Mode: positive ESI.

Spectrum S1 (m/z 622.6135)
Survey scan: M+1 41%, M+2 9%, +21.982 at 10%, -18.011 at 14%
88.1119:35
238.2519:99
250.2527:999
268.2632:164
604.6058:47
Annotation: C40H80NO3+; most likely C40H79NO3 as [M+H]+. No structure assigned. (p = 0.99). Eluted at 18.3 min. Energy setting: 30.
Assigned peaks: 238.2519: C16H32N+; 250.2527: C17H32N+; 268.2632: C17H34NO+

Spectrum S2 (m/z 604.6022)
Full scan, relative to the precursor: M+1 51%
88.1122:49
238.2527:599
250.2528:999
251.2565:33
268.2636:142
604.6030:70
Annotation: The ion is C40H78NO2+. (p = 1.00). Eluted at 18.3 min. Energy setting: 30.
Assigned peaks: 88.1122: C5H14N+; 238.2527: C16H32N+; 250.2528: C17H32N+; 268.2636: C17H34NO+; 604.6030: C40H78NO2+ precursor

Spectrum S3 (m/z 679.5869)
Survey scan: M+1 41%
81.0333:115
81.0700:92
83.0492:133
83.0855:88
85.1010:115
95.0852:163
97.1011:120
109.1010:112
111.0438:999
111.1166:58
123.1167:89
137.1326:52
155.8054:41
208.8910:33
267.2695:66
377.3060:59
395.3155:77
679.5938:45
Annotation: Ion formula probably C42H79O6+. (p = 0.88). Eluted at 18.3 min. Energy setting: 30.
Structure candidates, most likely first: 0.18 CCCCCCCCCCCCCCCCCC(=O)OC1COC2C(OC(=O)CCCCCCCCCCCCCCCCC)COC12 as [M+H]+; 0.07 CCCCCCCCCCCCCCCCCC(=O)OCC1OCC(O)C(OC(=O)CCCCCCCCCCCCCCCCC)C1O as [M+H-H2O]+; 0.05 CCCCCCCCCCCCCCCCCC(=O)OC(CO)C1OCC(O)C1OC(=O)CCCCCCCCCCCCCCCCC as [M+H-H2O]+; 0.04 CC(C)CCCCCCCCCCCCCCC(=O)OC(CO)C1OCC(O)C1OC(=O)CCCCCCCCCCCCCCC(C)C as [M+H-H2O]+; 0.66 none of these
Assigned peaks: 81.0333: C5H5O+; 81.0700: C6H9+; 83.0492: C5H7O+; 83.0855: C6H11+; 85.1010: C6H13+; 95.0852: C7H11+; 97.1011: C7H13+; 109.1010: C8H13+; 111.0438: C6H7O2+; 111.1166: C8H15+; 123.1167: C9H15+; 137.1326: C10H17+; 395.3155: C24H43O4+; 679.5938: C42H79O6+ precursor

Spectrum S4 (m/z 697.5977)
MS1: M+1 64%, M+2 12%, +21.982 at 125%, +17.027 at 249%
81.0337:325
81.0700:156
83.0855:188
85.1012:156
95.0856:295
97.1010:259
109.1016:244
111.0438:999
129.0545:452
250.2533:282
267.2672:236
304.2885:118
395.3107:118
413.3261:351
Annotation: C42H81O7+; most likely C42H80O7 as [M+H]+. No structure assigned. (p = 0.97). Eluted at 18.4 min. Energy setting: 30.
Structure candidates for C42H80O7 [M+H]+, most likely first: 0.11 CCCCCCCCCCCCCCCCCC(=O)OC(CO)C1OCC(O)C1OC(=O)CCCCCCCCCCCCCCCCC; 0.10 CC(C)CCCCCCCCCCCCCCC(=O)OCC(OC(=O)CCCCCCCCCCCCCCC(C)C)C1OCC(O)C1O; 0.09 CCCCCCCCCCCCCCCCCC(=O)OCC(OC(=O)CCCCCCCCCCCCCCCCC)C1OCC(O)C1O; 0.05 CCCCCCCCCCCCCCCCCC(=O)OCC1OCC(O)C(OC(=O)CCCCCCCCCCCCCCCCC)C1O; 0.65 none of these
Assigned peaks: 81.0337: C5H5O+; 81.0700: C6H9+; 83.0855: C6H11+; 85.1012: C6H13+; 95.0856: C7H11+; 97.1010: C7H13+; 109.1016: C8H13+; 111.0438: C6H7O2+; 129.0545: C6H9O3+; 267.2672: C18H35O+; 413.3261: C24H45O5+

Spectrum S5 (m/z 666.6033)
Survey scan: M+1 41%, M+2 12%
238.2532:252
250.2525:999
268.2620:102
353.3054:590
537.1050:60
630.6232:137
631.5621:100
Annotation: Ion formula probably C41H80NO5+. (p = 0.64). Eluted at 18.5 min. Energy setting: 30.
Assigned peaks: 238.2532: C16H32N+; 250.2525: C17H32N+; 353.3054: C22H41O3+

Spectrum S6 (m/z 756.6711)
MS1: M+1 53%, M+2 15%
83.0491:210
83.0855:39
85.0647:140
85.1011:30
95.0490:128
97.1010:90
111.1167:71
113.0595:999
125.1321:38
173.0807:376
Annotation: Ion formula probably C45H90NO7+. (p = 0.71). Eluted at 18.6 min. Energy setting: 30.
Assigned peaks: 83.0491: C5H7O+; 85.0647: C5H9O+; 95.0490: C6H7O+; 97.1010: C7H13+; 111.1167: C8H15+; 113.0595: C6H9O2+; 173.0807: C8H13O4+

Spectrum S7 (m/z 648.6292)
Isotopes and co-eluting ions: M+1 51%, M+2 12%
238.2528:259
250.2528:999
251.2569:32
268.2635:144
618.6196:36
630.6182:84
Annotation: C42H82NO3+; most likely C42H81NO3 as [M+H]+. No structure assigned. (p = 0.99). Eluted at 18.7 min. Energy setting: 30.
Assigned peaks: 238.2528: C16H32N+; 250.2528: C17H32N+; 268.2635: C17H34NO+; 630.6182: C42H80NO2+ (H2O lost)

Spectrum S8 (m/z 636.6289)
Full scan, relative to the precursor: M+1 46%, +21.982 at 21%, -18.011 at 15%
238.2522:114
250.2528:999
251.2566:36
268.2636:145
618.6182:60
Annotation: The ion is C41H82NO3+. (p = 1.00). Eluted at 18.7 min. Energy setting: 30.
Assigned peaks: 238.2522: C16H32N+; 250.2528: C17H32N+; 268.2636: C17H34NO+; 618.6182: C41H80NO2+ (H2O lost)

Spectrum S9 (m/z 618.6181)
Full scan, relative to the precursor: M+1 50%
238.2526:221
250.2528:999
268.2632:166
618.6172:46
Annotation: The ion is C41H80NO2+. (p = 1.00). Eluted at 18.8 min. Energy setting: 30.
Assigned peaks: 238.2526: C16H32N+; 250.2528: C17H32N+; 268.2632: C17H34NO+; 618.6172: C41H80NO2+ precursor

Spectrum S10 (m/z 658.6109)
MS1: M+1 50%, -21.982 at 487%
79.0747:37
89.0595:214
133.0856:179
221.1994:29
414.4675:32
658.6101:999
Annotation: Lipid Cer 41:1;O2 (C41H81NO3, [M+Na]+); chains and positions are not fixed. This ion alone may not settle the call. (p = 0.91). Eluted at 18.8 min. Energy setting: 30.

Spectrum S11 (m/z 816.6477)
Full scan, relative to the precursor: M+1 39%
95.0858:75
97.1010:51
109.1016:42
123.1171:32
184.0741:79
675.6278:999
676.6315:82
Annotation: The ion is C46H91NO8P+. (p = 0.99). Eluted at 18.8 min. Energy setting: 30.
Assigned peaks: 95.0858: C7H11+; 97.1010: C7H13+; 109.1016: C8H13+; 675.6278: C44H83O4+

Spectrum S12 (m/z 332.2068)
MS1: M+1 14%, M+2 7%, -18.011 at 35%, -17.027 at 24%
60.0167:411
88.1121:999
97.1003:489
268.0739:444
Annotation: The ion is C16H30NO6+. This ion alone may not settle the call. (p = 0.92). Eluted at 18.8 min. Energy setting: 30.
Assigned peaks: 88.1121: C5H14N+; 97.1003: C7H13+

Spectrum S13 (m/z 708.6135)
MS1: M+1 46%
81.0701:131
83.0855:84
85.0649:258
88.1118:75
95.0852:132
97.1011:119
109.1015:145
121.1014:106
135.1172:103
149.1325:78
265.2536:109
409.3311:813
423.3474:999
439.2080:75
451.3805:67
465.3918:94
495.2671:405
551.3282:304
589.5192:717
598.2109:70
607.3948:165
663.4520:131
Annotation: Ion formula probably C43H82NO6+. Eluted at 18.8 min. Energy setting: 30.
Assigned peaks: 81.0701: C6H9+; 83.0855: C6H11+; 85.0649: C5H9O+; 95.0852: C7H11+; 97.1011: C7H13+; 109.1015: C8H13+; 121.1014: C9H13+; 135.1172: C10H15+; 149.1325: C11H17+; 409.3311: C25H45O4+; 423.3474: C26H47O4+; 465.3918: C29H53O4+; 589.5192: C38H69O4+

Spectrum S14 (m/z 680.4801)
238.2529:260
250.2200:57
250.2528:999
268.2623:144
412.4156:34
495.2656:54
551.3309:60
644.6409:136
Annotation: The ion is C42H67NO4P+. This ion alone may not settle the call. (p = 0.96). Eluted at 19.0 min. Energy setting: 30.
Assigned peaks: 238.2529: C16H32N+; 250.2528: C17H32N+; 268.2623: C17H34NO+; 495.2656: C30H40O4P+

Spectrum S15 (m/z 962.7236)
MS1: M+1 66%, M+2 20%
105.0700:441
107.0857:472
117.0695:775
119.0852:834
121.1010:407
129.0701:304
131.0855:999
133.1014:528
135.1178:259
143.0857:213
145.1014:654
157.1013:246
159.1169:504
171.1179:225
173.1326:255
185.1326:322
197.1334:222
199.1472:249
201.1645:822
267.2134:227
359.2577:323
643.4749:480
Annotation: The ion is C63H96NO6+. (p = 0.99). Eluted at 19.0 min. Energy setting: 30.
Assigned peaks: 105.0700: C8H9+; 107.0857: C8H11+; 117.0695: C9H9+; 119.0852: C9H11+; 121.1010: C9H13+; 129.0701: C10H9+; 131.0855: C10H11+; 133.1014: C10H13+; 143.0857: C11H11+; 145.1014: C11H13+; 157.1013: C12H13+; 159.1169: C12H15+; 173.1326: C13H17+; 185.1326: C14H17+; 199.1472: C15H19+; 201.1645: C15H21+; 359.2577: C23H35O3+; 643.4749: C46H61NO+•

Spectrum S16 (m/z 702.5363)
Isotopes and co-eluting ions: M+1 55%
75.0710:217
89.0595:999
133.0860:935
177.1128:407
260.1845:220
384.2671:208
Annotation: The ion is C35H76NO12+. (p = 0.98). Eluted at 19.1 min. Energy setting: 30.
Assigned peaks: 89.0595: C4H9O2+; 133.0860: C6H13O3+; 177.1128: C8H17O4+; 260.1845: C13H26NO4+

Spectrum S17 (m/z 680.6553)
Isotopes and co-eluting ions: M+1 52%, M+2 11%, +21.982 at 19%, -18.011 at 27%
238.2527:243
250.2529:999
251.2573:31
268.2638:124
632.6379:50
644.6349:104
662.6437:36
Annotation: C43H86NO4+; most likely C43H85NO4 as [M+H]+. No structure assigned. (p = 0.99). Eluted at 19.1 min. Energy setting: 30.
Assigned peaks: 238.2527: C16H32N+; 250.2529: C17H32N+; 268.2638: C17H34NO+; 644.6349: C43H82NO2+ (2 H2O lost)

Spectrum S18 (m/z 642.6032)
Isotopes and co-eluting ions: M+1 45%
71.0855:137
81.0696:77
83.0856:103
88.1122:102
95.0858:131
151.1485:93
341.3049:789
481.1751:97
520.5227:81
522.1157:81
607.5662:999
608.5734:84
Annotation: The ion is C39H80NO5+. (p = 1.00). Eluted at 19.1 min. Energy setting: 30.
Assigned peaks: 71.0855: C5H11+; 81.0696: C6H9+; 83.0856: C6H11+; 95.0858: C7H11+; 151.1485: C11H19+; 341.3049: C21H41O3+; 607.5662: C39H75O4+ (H2O + NH3 lost)

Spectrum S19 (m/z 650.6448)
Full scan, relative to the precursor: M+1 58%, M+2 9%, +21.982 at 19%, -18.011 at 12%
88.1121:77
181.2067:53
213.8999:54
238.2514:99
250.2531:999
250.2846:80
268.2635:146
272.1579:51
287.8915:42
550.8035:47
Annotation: C42H84NO3+; most likely C42H83NO3 as [M+H]+. No structure assigned. (p = 0.97). Eluted at 19.2 min. Energy setting: 30.
Assigned peaks: 88.1121: C5H14N+; 250.2531: C17H32N+; 268.2635: C17H34NO+

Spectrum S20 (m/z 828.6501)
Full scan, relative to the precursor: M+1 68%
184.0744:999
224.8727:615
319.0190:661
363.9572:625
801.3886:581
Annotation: Formula only (level 4): ion C47H91NO8P+; adduct uncertain. Eluted at 19.2 min. Energy setting: 30.
Assigned peaks: 184.0744: C12H10NO+

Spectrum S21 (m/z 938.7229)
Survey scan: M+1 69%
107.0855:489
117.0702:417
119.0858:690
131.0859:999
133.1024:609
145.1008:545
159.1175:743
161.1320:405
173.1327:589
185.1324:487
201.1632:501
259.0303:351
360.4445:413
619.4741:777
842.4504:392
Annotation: The ion is C61H96NO6+. Likely class: Glycerolipids. (p = 1.00). Eluted at 19.3 min. Energy setting: 30.
Assigned peaks: 107.0855: C8H11+; 117.0702: C9H9+; 119.0858: C9H11+; 131.0859: C10H11+; 145.1008: C11H13+; 159.1175: C12H15+; 161.1320: C12H17+; 173.1327: C13H17+; 185.1324: C14H17+; 201.1632: C15H21+; 619.4741: C44H61NO+•

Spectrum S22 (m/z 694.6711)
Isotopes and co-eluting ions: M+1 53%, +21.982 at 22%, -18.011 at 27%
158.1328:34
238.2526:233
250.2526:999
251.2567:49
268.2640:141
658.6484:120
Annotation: C44H88NO4+; most likely C44H87NO4 as [M+H]+. No structure assigned. (p = 0.99). Eluted at 19.4 min. Energy setting: 30.
Assigned peaks: 238.2526: C16H32N+; 250.2526: C17H32N+; 268.2640: C17H34NO+; 658.6484: C44H84NO2+ (2 H2O lost)

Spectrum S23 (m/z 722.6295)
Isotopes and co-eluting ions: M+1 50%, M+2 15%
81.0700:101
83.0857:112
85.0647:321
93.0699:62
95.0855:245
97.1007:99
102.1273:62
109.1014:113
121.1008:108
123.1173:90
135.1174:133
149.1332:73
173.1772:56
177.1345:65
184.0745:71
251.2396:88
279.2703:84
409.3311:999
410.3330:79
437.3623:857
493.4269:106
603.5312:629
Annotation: Ion formula probably C44H84NO6+. Eluted at 19.4 min. Energy setting: 30.
Assigned peaks: 81.0700: C6H9+; 83.0857: C6H11+; 85.0647: C5H9O+; 93.0699: C7H9+; 95.0855: C7H11+; 97.1007: C7H13+; 109.1014: C8H13+; 121.1008: C9H13+; 123.1173: C9H15+; 135.1174: C10H15+; 149.1332: C11H17+; 184.0745: C12H10NO+; 409.3311: C25H45O4+; 437.3623: C27H49O4+

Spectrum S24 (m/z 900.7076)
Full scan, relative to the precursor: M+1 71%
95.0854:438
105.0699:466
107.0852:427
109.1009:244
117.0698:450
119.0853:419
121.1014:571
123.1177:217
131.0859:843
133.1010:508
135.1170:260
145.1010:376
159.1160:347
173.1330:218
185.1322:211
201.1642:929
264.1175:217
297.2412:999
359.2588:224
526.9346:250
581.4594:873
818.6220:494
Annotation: The ion is C58H94NO6+. (p = 1.00). Eluted at 19.4 min. Energy setting: 30.
Assigned peaks: 95.0854: C7H11+; 105.0699: C8H9+; 107.0852: C8H11+; 109.1009: C8H13+; 117.0698: C9H9+; 119.0853: C9H11+; 121.1014: C9H13+; 131.0859: C10H11+; 133.1010: C10H13+; 135.1170: C10H15+; 145.1010: C11H13+; 159.1160: C12H15+; 173.1330: C13H17+; 185.1322: C14H17+; 201.1642: C15H21+; 297.2412: C18H33O3+; 581.4594: C41H59NO+•; 818.6220: C56H82O4+•

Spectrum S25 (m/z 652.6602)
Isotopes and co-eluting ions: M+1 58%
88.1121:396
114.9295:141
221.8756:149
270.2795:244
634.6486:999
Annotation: C42H86NO3+; most likely C42H85NO3 as [M+H]+. No structure assigned. (p = 0.97). Eluted at 19.5 min. Energy setting: 30.
Assigned peaks: 88.1121: C5H14N+; 270.2795: C17H36NO+; 634.6486: C42H84NO2+ (H2O lost)

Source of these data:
Organism: Caenorhabditis elegans
Instrument: Thermo Orbitrap ID-X Tribrid
Study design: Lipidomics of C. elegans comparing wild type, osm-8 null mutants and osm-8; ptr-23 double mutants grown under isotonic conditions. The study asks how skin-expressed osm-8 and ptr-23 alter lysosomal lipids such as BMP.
Genotype: osm-8(dr170) mutant
Time: day 1 adult
Medium: NGM plates with OP50, 51 mM NaCl
Method: positive mode lipidomics, C18
Material: whole worms (day 1 adults)
Study: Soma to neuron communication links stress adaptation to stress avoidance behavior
